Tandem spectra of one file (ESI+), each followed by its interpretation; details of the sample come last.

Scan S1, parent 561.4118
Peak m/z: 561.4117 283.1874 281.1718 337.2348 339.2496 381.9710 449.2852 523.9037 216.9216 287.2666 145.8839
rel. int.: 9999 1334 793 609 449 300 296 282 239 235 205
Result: Unassigned. Retention 6.9 min.

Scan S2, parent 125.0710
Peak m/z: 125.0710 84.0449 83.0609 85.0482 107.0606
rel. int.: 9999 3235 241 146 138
assignment: [C6H9N2O+ precursor] [C4H6NO+ (loss of C2H3N)] [C4H7N2+ (loss of C2H2O)] - [C6H7N2+ (loss of H2O)]
Result: Composition C6H9N2O+; not identified further. Confidence 1.00. Retention 7.0 min.

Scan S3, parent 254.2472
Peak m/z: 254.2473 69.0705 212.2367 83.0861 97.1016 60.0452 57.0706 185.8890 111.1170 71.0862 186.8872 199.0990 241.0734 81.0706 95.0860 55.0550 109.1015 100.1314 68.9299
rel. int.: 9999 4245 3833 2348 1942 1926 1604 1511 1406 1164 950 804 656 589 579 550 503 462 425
assignment: [C16H32NO+ precursor] [C5H9+ (loss of C11H23NO)] [C14H30N+ (loss of C2H2O)] [C6H11+ (loss of C10H21NO)] [C7H13+ (loss of C9H19NO)] [C2H6NO+ (loss of C14H26)] [C4H9+ (loss of C12H23NO)] - [C8H15+ (loss of C8H17NO)] [C5H11+ (loss of C11H21NO)] - - - [C6H9+ (loss of C10H23NO)] [C7H11+ (loss of C9H21NO)] [C4H7+ (loss of C12H25NO)] [C8H13+ (loss of C8H19NO)] - -
Result: Composition C16H32NO+; not identified further. Confidence 1.00. Retention 7.0 min.
Ranked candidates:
  N-[(Z)-tetradec-9-enyl]acetamide, CCCCC=CCCCCCCCCNC(C)=O as [M+H]+: 0.12
  N-(3-hydroxytetradecan-2-yl)acetamide, CCCCCCCCCCCC(O)C(C)NC(C)=O as [M+H-H2O]+: 0.07
  other: 0.81

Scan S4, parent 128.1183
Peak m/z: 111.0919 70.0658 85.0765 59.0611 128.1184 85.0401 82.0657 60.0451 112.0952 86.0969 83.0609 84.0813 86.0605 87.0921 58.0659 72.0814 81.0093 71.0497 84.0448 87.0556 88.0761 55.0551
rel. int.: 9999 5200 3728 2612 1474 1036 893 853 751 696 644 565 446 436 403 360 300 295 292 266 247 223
assignment: [C6H11N2+ (loss of NH3)] [C4H8N+ (loss of C2H6N2)] [C4H9N2+ (loss of C2H5N)] [C2H7N2+ (loss of C4H7N)] [C6H14N3+ precursor] - [C5H8N+ (loss of CH6N2)] - - [C5H12N+ (loss of CH2N2)] [C4H7N2+ (loss of C2H7N)] [C5H10N+ (loss of CH4N2)] - [C4H11N2+ (loss of C2H3N)] [C3H8N+ (loss of C3H6N2)] - - - - - - -
Result: Composition C6H14N3+; not identified further. Confidence 1.00. Retention 7.0 min.
Ranked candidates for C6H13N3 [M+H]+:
  2-(2-methyl-4,5-dihydroimidazol-1-yl)ethanamine, CC1=NCCN1CCN: 0.10
  other: 0.90

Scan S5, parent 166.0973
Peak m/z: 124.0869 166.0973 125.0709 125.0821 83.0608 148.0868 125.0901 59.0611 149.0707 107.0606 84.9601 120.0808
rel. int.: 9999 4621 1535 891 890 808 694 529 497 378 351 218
assignment: [C6H10N3+ (loss of C2H2O)] [C8H12N3O+ precursor] [C6H9N2O+ (loss of C2H3N)] - [C4H7N2+ (loss of C4H5NO)] [C8H10N3+ (loss of H2O)] - [C2H7N2+ (loss of C6H5NO)] [C8H9N2O+ (loss of NH3)] - - -
Result: Likely formula C8H11N3O ([M+H]+, ion C8H12N3O+). Confidence 0.89. Retention 7.0 min.
Ranked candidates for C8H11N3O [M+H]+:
  N-(2,5-dimethylpyrimidin-4-yl)acetamide, CC(=O)Nc1nc(C)ncc1C (in silico): 0.09
  CC(=O)Nc1cnc(C)nc1C (in silico): 0.04
  CC(=O)Nc1nc(C)cnc1C (in silico): 0.04
  other: 0.83

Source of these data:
Organism or sample type: Homo sapiens
Mass spectrometer: Q Exactive
Material: blood plasma
Study: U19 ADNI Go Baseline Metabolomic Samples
Keywords: plasma
Repository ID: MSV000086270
